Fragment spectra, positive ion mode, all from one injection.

Spectrum(Title="F1", SelectedIonMz=239.1500, Z="1+", msms=[(69.0702, 8, "C5H9+"), (70.0653, 13, "C4H8N+"), (72.0811, 7, "C4H10N+"), (84.0809, 6, "C5H10N+"), (107.0490, 7, "C7H7O+"), (108.0443, 24, "C6H6NO+"), (114.1026, 3), (119.0603, 8, "C7H7N2+"), (120.0808, 3), (126.0550, 24, "C6H8NO2+"), (134.0963, 100, "C9H12N+"), (135.1001, 3), (161.1074, 31, "C10H13N2+ (loss of CH6N2O2)"), (162.0915, 12, "C10H12NO+ (loss of CH7N3O)"), (168.0654, 2), (175.0862, 6, "C10H11N2O+ (loss of CH8N2O)"), (179.1176, 13, "C10H15N2O+ (loss of CH4N2O)"), (204.1136, 17, "C11H14N3O+ (loss of H2O + NH3)"), (221.0932, 6), (221.1412, 32), (221.1628, 3), (239.1514, 50, "C11H19N4O2+ (precursor)")])
-> Composition C11H19N4O2+; not identified further. Eluted at 69 s.

Spectrum(Title="F2", SelectedIonMz=289.1870, Z="1+", msms=[(70.0653, 19, "C4H8N+"), (72.0810, 13, "C4H10N+"), (74.0602, 15, "C3H8NO+"), (76.0508, 20), (84.0807, 25, "C5H10N+"), (86.0966, 30, "C5H12N+"), (96.0555, 20, "C4H6N3+"), (97.0283, 14, "C5H5O2+"), (105.0700, 20, "C8H9+"), (112.0755, 19, "C6H10NO+"), (127.0390, 22, "C6H7O3+"), (131.0813, 19, "C5H11N2O2+"), (159.0765, 19, "C6H11N2O3+"), (160.0712, 12, "C5H10N3O3+"), (170.1287, 53, "C8H16N3O+"), (175.1192, 13, "C6H15N4O2+"), (177.0983, 14, "C5H13N4O3+"), (188.1390, 47, "C8H18N3O2+"), (199.0863, 16), (271.1078, 14), (271.1764, 100, "C12H23N4O3+ (loss of H2O)"), (289.1862, 96, "C12H25N4O4+ (precursor)")])
-> C12H25N4O4+; most likely C12H24N4O4 as [M+H]+. No structure assigned. Eluted at 48 s.

Spectrum(Title="F3", SelectedIonMz=229.1000, Z="1+", msms=[(70.0654, 44, "C4H8N+"), (72.0810, 7, "C4H10N+"), (84.0445, 5, "C4H6NO+"), (86.0965, 64, "C5H12N+"), (116.0706, 100, "C5H10NO2+"), (118.0862, 3), (133.0318, 3), (146.0600, 4), (156.0808, 8), (168.0805, 3), (183.0918, 6), (183.1129, 6, "C9H15N2O2+ (loss of CH2S)"), (188.0705, 3), (212.0740, 4), (229.0973, 10)])
-> Best ion formula, uncertain: C10H17N2O2S+. This ion alone may not settle the call. Eluted at 51 s.

Spectrum(Title="F4", SelectedIonMz=221.0920, Z="1+", msms=[(72.0446, 4), (84.0810, 4), (90.0550, 41, "C3H8NO2+"), (91.0542, 7, "C7H7+"), (116.0343, 6, "C4H6NO3+"), (120.0809, 4), (124.0755, 3), (130.0652, 26, "C9H8N+ (loss of C2H5NO3)"), (132.0443, 8, "C8H6NO+ (loss of C3H7NO2)"), (136.0751, 4, "C8H10NO+ (loss of C3H3NO2)"), (142.0863, 4), (157.0761, 9, "C10H9N2+ (loss of CH2O2 + H2O)"), (158.0601, 38, "C10H8NO+ (loss of CH5NO2)"), (161.0598, 3), (175.0866, 100, "C10H11N2O+ (loss of CH2O2)"), (176.0701, 3), (176.0894, 3), (184.0966, 10), (202.1066, 8), (204.0656, 7, "C11H10NO3+ (loss of NH3)"), (204.1017, 6), (221.0930, 26, "C11H13N2O3+ (precursor)")])
-> C11H13N2O3+; most likely C11H12N2O3 as [M+H]+. No structure assigned. Eluted at 60 s.
Candidates for C11H12N2O3 [M+H]+, with the chance of each: Oxindolylalanine, NC(CC1C(=O)Nc2ccccc21)C(=O)O, p=0.52; 2-(3-amino-2-oxo-3,4-dihydro-1H-quinolin-4-yl)acetic acid, NC1C(=O)Nc2ccccc2C1CC(=O)O, p=0.04; none of these, p=0.44

Spectrum(Title="F5", SelectedIonMz=509.2758, Z="1+", msms=[(58.0656, 7, "C3H8N+"), (72.0809, 4, "C4H10N+"), (84.0809, 15, "C5H10N+"), (110.0964, 3), (112.1120, 86, "C7H14N+"), (129.1385, 100, "C7H17N2+"), (155.1175, 8, "C8H15N2O+"), (265.0489, 4), (281.0805, 4), (307.0584, 13, "C16H9N3O4+•"), (364.1178, 47, "C21H18NO5+"), (365.1197, 4), (366.1339, 3), (435.1914, 19, "C25H27N2O5+ (loss of C3H10N2)"), (492.2492, 9, "C28H34N3O5+ (loss of NH3)"), (509.2754, 92, "C28H37N4O5+ (precursor)")])
-> C28H37N4O5+; most likely C28H36N4O5 as [M+H]+. No structure assigned. Eluted at 65 s.

Spectrum(Title="F6", SelectedIonMz=323.1602, Z="1+", msms=[(60.0560, 24), (70.0653, 6, "C4H8N+"), (72.0811, 9, "C4H10N+"), (84.0806, 5, "C5H10N+"), (112.1117, 3), (120.0806, 6, "C8H10N+"), (127.0866, 8, "C6H11N2O+"), (144.0807, 100, "C10H10N+"), (145.0280, 6, "C9H5O2+"), (145.0838, 5), (149.0119, 5), (156.0808, 6, "C11H10N+"), (174.0764, 9, "C7H12NO4+"), (177.0545, 40, "C10H9O3+"), (178.0579, 5), (185.1071, 15, "C12H13N2+"), (234.1125, 6, "C13H16NO3+ (loss of C3H7NO2)"), (276.1227, 13, "C15H18NO4+ (loss of CH5NO)"), (288.1220, 9, "C16H18NO4+ (loss of H2O + NH3)"), (305.1487, 20, "C16H21N2O4+ (loss of H2O)"), (305.1845, 5), (323.1615, 12, "C16H23N2O5+ (precursor)")])
-> C16H23N2O5+; most likely C16H22N2O5 as [M+H]+. No structure assigned. Eluted at 66 s.

Spectrum(Title="F7", SelectedIonMz=304.1858, Z="1+", msms=[(70.0654, 20, "C4H8N+"), (72.0810, 12, "C4H10N+"), (74.0603, 37, "C3H8NO+"), (83.0606, 6, "C4H7N2+"), (84.0807, 19, "C5H10N+"), (86.0965, 46, "C5H12N+"), (100.0756, 38, "C5H10NO+"), (101.0710, 7, "C4H9N2O+"), (110.0599, 7, "C6H8NO+"), (114.0550, 16, "C5H8NO2+"), (127.0863, 7, "C6H11N2O+"), (132.1017, 30, "C6H14NO2+"), (144.0806, 19, "C10H10N+"), (145.0971, 100, "C6H13N2O2+"), (146.0812, 6, "C6H12NO3+"), (173.0920, 57, "C7H13N2O3+"), (185.0922, 32, "C8H13N2O3+"), (203.1385, 12, "C9H19N2O3+"), (233.1483, 6), (244.1718, 6), (245.1291, 13), (286.1376, 7)])
-> C13H26N3O5+; most likely C13H25N3O5 as [M+H]+. No structure assigned. Eluted at 60 s.
Candidates for C13H25N3O5 [M+H]+, with the chance of each: Thr-Ala-Ile, CCC(C)C(NC(=O)C(C)NC(=O)C(N)C(C)O)C(=O)O, p=0.08; Thr-Ala-Leu, CC(C)CC(NC(=O)C(C)NC(=O)C(N)C(C)O)C(=O)O, p=0.05; Ala-Thr-Ile, CCC(C)C(NC(=O)C(NC(=O)C(C)N)C(C)O)C(=O)O, p=0.03; none of these, p=0.84

Spectrum(Title="F8", SelectedIonMz=372.2127, Z="1+", msms=[(70.0655, 14, "C4H8N+"), (72.0808, 8, "C4H10N+"), (84.0443, 6, "C4H6NO+"), (84.0810, 18, "C5H10N+"), (86.0965, 25, "C5H12N+"), (95.0605, 13, "C5H7N2+"), (110.0713, 76, "C5H8N3+"), (130.0495, 12, "C5H8NO3+"), (147.0765, 13, "C5H11N2O3+"), (156.0769, 35, "C6H10N3O2+"), (166.0605, 5, "C7H8N3O2+"), (227.0850, 10), (230.1381, 4, "C11H20NO4+"), (231.1492, 4, "C14H19N2O+"), (249.1595, 69, "C14H21N2O2+"), (276.1700, 9, "C15H22N3O2+ (loss of C2H8O4)"), (294.1803, 35, "C15H24N3O3+ (loss of C2H6O3)"), (310.1576, 10), (322.1736, 8), (326.2068, 13, "C16H28N3O4+ (loss of CH2O2)"), (340.1865, 81, "C16H26N3O5+ (loss of CH4O)"), (372.2125, 100, "C17H30N3O6+ (precursor)")])
-> Best ion formula, uncertain: C17H30N3O6+. Eluted at 56 s.

Spectrum(Title="F9", SelectedIonMz=200.1645, Z="1+", msms=[(70.0654, 3, "C4H8N+"), (72.0811, 5, "C4H10N+"), (74.0965, 3), (84.0808, 10, "C5H10N+"), (86.0966, 5, "C5H12N+"), (98.0603, 2), (102.0548, 3), (126.0912, 4, "C7H12NO+ (loss of C4H10O)"), (140.0468, 4), (140.1432, 77, "C9H18N+ (loss of C2H4O2)"), (141.0500, 5), (141.1467, 3), (154.0863, 11), (154.1224, 8, "C9H16NO+ (loss of C2H6O)"), (200.1643, 100, "C11H22NO2+ (precursor)")])
-> Composition C11H22NO2+; not identified further. Eluted at 61 s.

Spectrum(Title="F10", SelectedIonMz=529.2017, Z="1+", msms=[(70.0655, 6, "C4H8N+"), (85.0285, 24, "C4H5O2+"), (97.0285, 8, "C5H5O2+"), (127.0389, 7, "C6H7O3+"), (130.0649, 21, "C9H8N+"), (144.0804, 19, "C10H10N+"), (153.1019, 7, "C8H13N2O+"), (154.0861, 64, "C8H12NO2+"), (156.0808, 21, "C11H10N+"), (172.0967, 24, "C8H14NO3+"), (188.0704, 28, "C11H10NO2+"), (210.0919, 8, "C14H12NO+"), (229.0973, 100, "C13H13N2O2+"), (257.1494, 6, "C12H21N2O4+"), (258.1116, 8, "C15H16NO3+"), (271.1078, 9, "C15H15N2O3+"), (274.1754, 6), (276.1217, 9), (331.1288, 7, "C17H19N2O5+"), (332.1131, 10, "C17H18NO6+"), (349.1389, 41, "C17H21N2O6+"), (359.2293, 7)])
-> C23H33N2O12+; most likely C23H32N2O12 as [M+H]+. No structure assigned. Eluted at 47 s.

Spectrum(Title="F11", SelectedIonMz=502.1500, Z="1+", msms=[(64.0166, 4), (70.0653, 9, "C4H8N+"), (72.0809, 4), (76.0218, 54, "C2H6NS+"), (84.0443, 9, "C4H6NO+"), (84.0808, 20, "C5H10N+"), (86.0965, 16, "C5H12N+"), (116.0165, 8, "C4H6NOS+"), (125.0590, 6, "C7H9O2+"), (130.0499, 23, "C5H8NO3+"), (144.0110, 9, "C5H6NO2S+"), (153.0546, 94, "C8H9O3+"), (162.0219, 68, "C5H8NO3S+"), (179.0484, 100), (195.0650, 72, "C10H11O4+"), (233.0583, 20), (259.0898, 6, "C14H15N2OS+"), (308.0906, 52), (308.1971, 5, "C16H26N3O3+"), (436.4053, 5), (465.5502, 5)])
-> C20H28N3O10S+; most likely C20H27N3O10S as [M+H]+. No structure assigned. Class: Carboxylic acids and derivatives. Eluted at 64 s.

Spectrum(Title="F12", SelectedIonMz=176.1281, Z="1+", msms=[(56.9653, 7), (59.0496, 7, "C3H7O+"), (60.0560, 37), (69.0702, 33, "C5H9+"), (70.0654, 66, "C4H8N+"), (72.0447, 28, "C3H6NO+"), (85.0648, 18, "C5H9O+ (loss of C3H9NO2)"), (87.0804, 24, "C5H11O+ (loss of C3H7NO2)"), (103.0753, 22, "C5H11O2+ (loss of C3H7NO)"), (116.0705, 33, "C5H10NO2+ (loss of C3H8O)"), (117.0334, 10), (130.0651, 18), (130.0973, 13), (131.0012, 8), (140.1069, 86, "C8H14NO+ (loss of 2 H2O)"), (145.0283, 29), (148.1120, 15), (149.0123, 24), (158.0601, 15), (158.0925, 13), (158.1175, 88, "C8H16NO2+ (loss of H2O)"), (176.1284, 100, "C8H18NO3+ (precursor)")])
-> C8H18NO3+; most likely C8H17NO3 as [M+H]+. No structure assigned. Eluted at 60 s.

Spectrum(Title="F13", SelectedIonMz=312.1071, Z="1+", msms=[(70.0654, 7), (72.0811, 2), (84.0444, 5, "C4H6NO+"), (84.0807, 5), (85.0285, 33, "C4H5O2+"), (86.0964, 4), (110.0714, 11), (119.0491, 10, "C8H7O+"), (123.0441, 15, "C7H7O2+"), (130.0500, 2, "C5H8NO3+"), (131.0340, 4, "C5H7O4+"), (136.0756, 100, "C8H10NO+"), (137.0788, 5), (147.0441, 13, "C9H7O2+"), (156.0764, 4), (165.0546, 68, "C9H9O3+"), (166.0582, 4), (182.0811, 46, "C9H12NO3+"), (202.0862, 6, "C12H12NO2+"), (266.1020, 6), (266.1852, 20)])
-> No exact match. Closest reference: Glutamyltyrosine, NC(CCC(O)=NC(Cc1ccc(O)cc1)C(=O)O)C(=O)O ([M+H]+ 311.1238), shifted by +0.9840 (+O -HN). That gives C14H17NO7 ([M+H]+). The link is tentative. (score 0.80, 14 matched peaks). Eluted at 65 s.

Spectrum(Title="F14", SelectedIonMz=355.1136, Z="1+", msms=[(69.0338, 12, "C4H5O+"), (70.0654, 9, "C4H8N+"), (71.0494, 10, "C4H7O+"), (81.0335, 25, "C5H5O+"), (84.0809, 8, "C5H10N+"), (86.0965, 5, "C5H12N+"), (99.0440, 10, "C5H7O2+"), (110.0714, 4), (116.0704, 4), (120.0809, 4, "C8H10N+"), (146.0600, 10, "C9H8NO+"), (164.1070, 17, "C10H14NO+"), (174.0547, 3), (192.0665, 3), (205.0607, 3), (212.1288, 3), (221.0556, 100, "C10H9N2O4+"), (251.1753, 5), (307.1642, 16), (319.0914, 9, "C15H15N2O6+ (loss of 2 H2O)"), (337.1043, 27, "C15H17N2O7+ (loss of H2O)"), (355.1128, 8, "C15H19N2O8+ (precursor)")])
-> Best ion formula, uncertain: C15H19N2O8+. Eluted at 67 s.

Spectrum(Title="F15", SelectedIonMz=159.0917, Z="1+", msms=[(72.0810, 2), (115.0542, 3, "C9H7+ (loss of CH4N2)"), (117.0572, 4), (118.0651, 3), (130.0651, 17, "C9H8N+ (loss of CH3N)"), (132.0807, 75, "C9H10N+ (loss of HCN)"), (133.0841, 3), (142.0651, 11, "C10H8N+ (loss of NH3)"), (159.0917, 100, "C10H11N2+ (precursor)")])
-> C10H11N2+; most likely C10H10N2 as [M+H]+. No structure assigned. Eluted at 51 s.
Candidates for C10H10N2 [M+H]+, with the chance of each: 1,2,3,4-tetrahydropyrrolo[2,3-b]indole, c1ccc2c3c([nH]c2c1)NCC3, p=0.15; none of these, p=0.85

Spectrum(Title="F16", SelectedIonMz=349.1395, Z="1+", msms=[(70.0654, 19, "C4H8N+"), (85.0285, 31, "C4H5O2+"), (130.0651, 38, "C9H8N+"), (131.0340, 13, "C5H7O4+"), (132.0807, 18, "C9H10N+"), (144.0808, 68, "C10H10N+"), (146.0601, 64, "C9H8NO+"), (156.0808, 66, "C11H10N+"), (168.0806, 24, "C12H10N+"), (170.0597, 28, "C11H8NO+"), (183.0916, 22, "C12H11N2+"), (188.0705, 100, "C11H10NO2+"), (202.0862, 33, "C12H12NO2+"), (218.0659, 16, "C8H12NO6+"), (229.0973, 87, "C13H13N2O2+"), (230.0810, 21, "C13H12NO3+"), (258.1124, 31, "C15H16NO3+ (loss of C2H5NO3)"), (271.1075, 16, "C15H15N2O3+ (loss of C2H6O3)"), (276.1228, 31, "C15H18NO4+ (loss of C2H3NO2)"), (331.1288, 26, "C17H19N2O5+ (loss of H2O)"), (332.1122, 67, "C17H18NO6+ (loss of NH3)"), (349.1390, 44, "C17H21N2O6+ (precursor)")])
-> Composition C17H21N2O6+; not identified further. Eluted at 44 s.

Spectrum(Title="F17", SelectedIonMz=251.1389, Z="1+", msms=[(72.0810, 26, "C4H10N+"), (84.0443, 3), (84.0807, 7, "C5H10N+"), (86.0963, 3), (88.0393, 4), (89.1073, 20, "C4H13N2+"), (105.0335, 11, "C7H5O+"), (107.0490, 6, "C7H7O+"), (135.0439, 3), (136.0617, 11), (136.0757, 3), (145.0280, 4), (146.0600, 5, "C9H8NO+"), (162.0773, 8), (163.0389, 100, "C9H7O3+ caffeoyl acylium"), (164.0414, 3), (192.0513, 4), (193.0492, 6), (206.1033, 3), (233.1286, 7, "C13H17N2O2+ (loss of H2O)"), (234.1119, 16, "C13H16NO3+ (loss of NH3)"), (251.1385, 56, "C13H19N2O3+ (precursor)")])
-> Best structure, with high confidence: Caffeoyl putrescin, NCCCCNC(=O)C=Cc1ccc(O)c(O)c1 (C13H18N2O3, [M+H]+). Class: Cinnamic acids and derivatives. Eluted at 43 s.
Candidates for C13H18N2O3 [M+H]+, with the chance of each: Caffeoyl putrescin, NCCCCNC(=O)C=Cc1ccc(O)c(O)c1, p=0.94; none of these, p=0.06

Spectrum(Title="F18", SelectedIonMz=234.1338, Z="1+", msms=[(72.0447, 7, "C3H6NO+"), (72.0810, 15, "C4H10N+"), (81.0698, 9, "C6H9+"), (89.1075, 9), (90.0550, 100, "C3H8NO2+"), (95.0603, 15), (98.0237, 9, "C4H4NO2+"), (99.0804, 11, "C6H11O+"), (109.0647, 23, "C7H9O+"), (116.0343, 15, "C4H6NO3+"), (120.0808, 20, "C8H10N+"), (136.0617, 7), (138.0913, 20, "C8H12NO+ (loss of C2H8O4)"), (147.0440, 84), (188.0707, 11), (190.1085, 7), (190.1341, 17), (198.1123, 32, "C10H16NO3+ (loss of 2 H2O)"), (210.9697, 9), (216.1231, 30, "C10H18NO4+ (loss of H2O)"), (218.1171, 12), (234.1324, 36, "C10H20NO5+ (precursor)")])
-> C10H20NO5+; most likely C10H19NO5 as [M+H]+. No structure assigned. Eluted at 71 s.
Candidates for C10H19NO5 [M+H]+, with the chance of each: CC(O)C(C)(C)C(O)C(=O)NCCC(=O)O, p=0.48; none of these, p=0.52

Spectrum(Title="F19", SelectedIonMz=287.2075, Z="1+", msms=[(60.0560, 35), (70.0654, 33, "C4H8N+"), (72.0810, 23, "C4H10N+"), (84.0809, 10, "C5H10N+"), (86.0965, 12, "C5H12N+"), (112.0869, 9, "C5H10N3+"), (114.1025, 21, "C5H12N3+"), (116.0705, 14, "C5H10NO2+"), (123.0792, 4), (130.0975, 25, "C5H12N3O+"), (144.1017, 4, "C7H14NO2+"), (158.0924, 11, "C6H12N3O2+"), (173.0919, 6, "C7H13N2O3+"), (182.1539, 77, "C11H20NO+"), (183.1576, 5), (184.1697, 31, "C11H22NO+"), (228.1595, 22, "C12H22NO3+ (loss of CH5N3)"), (243.2176, 5, "C12H27N4O+ (loss of CO2)"), (252.1714, 8, "C13H22N3O2+ (loss of H2O + NH3)"), (253.1543, 3), (270.1806, 14, "C13H24N3O3+ (loss of NH3)"), (287.2073, 100, "C13H27N4O3+ (precursor)")])
-> C13H27N4O3+; most likely C13H26N4O3 as [M+H]+. No structure assigned. Class: Carboxylic acids and derivatives. Eluted at 62 s.

Spectrum(Title="F20", SelectedIonMz=370.1135, Z="1+", msms=[(69.0339, 4), (85.0285, 15, "C4H5O2+"), (97.0284, 5, "C5H5O2+"), (127.0389, 5, "C6H7O3+"), (145.0496, 3), (162.0549, 100, "C9H8NO2+"), (163.0584, 5), (190.0498, 32, "C10H8NO3+"), (204.0655, 4), (208.0604, 36, "C10H10NO4+"), (209.0639, 2)])
-> C16H20NO9+; most likely C16H19NO9 as [M+H]+. No structure assigned. Class: Indoles and derivatives. Eluted at 71 s.
Candidates for C16H19NO9 [M+H]+, with the chance of each: 7-hydroxy-2-oxindole-3-acetic acid beta-glucoside, O=C(O)CC1C(=O)Nc2c(OC3OC(CO)C(O)C(O)C3O)cccc21, p=0.15; none of these, p=0.85

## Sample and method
Source given for the study: C57BL/6N
Acquired on: Q Exactive
Sample: material: control food; extract: methanol-water (1:1); latitude and longitude as deposited: 42.06 N, 87.67 W; method: C18 reverse phase, positive mode, Q Exactive; time: surgery
Study: ONR Primary - Stool
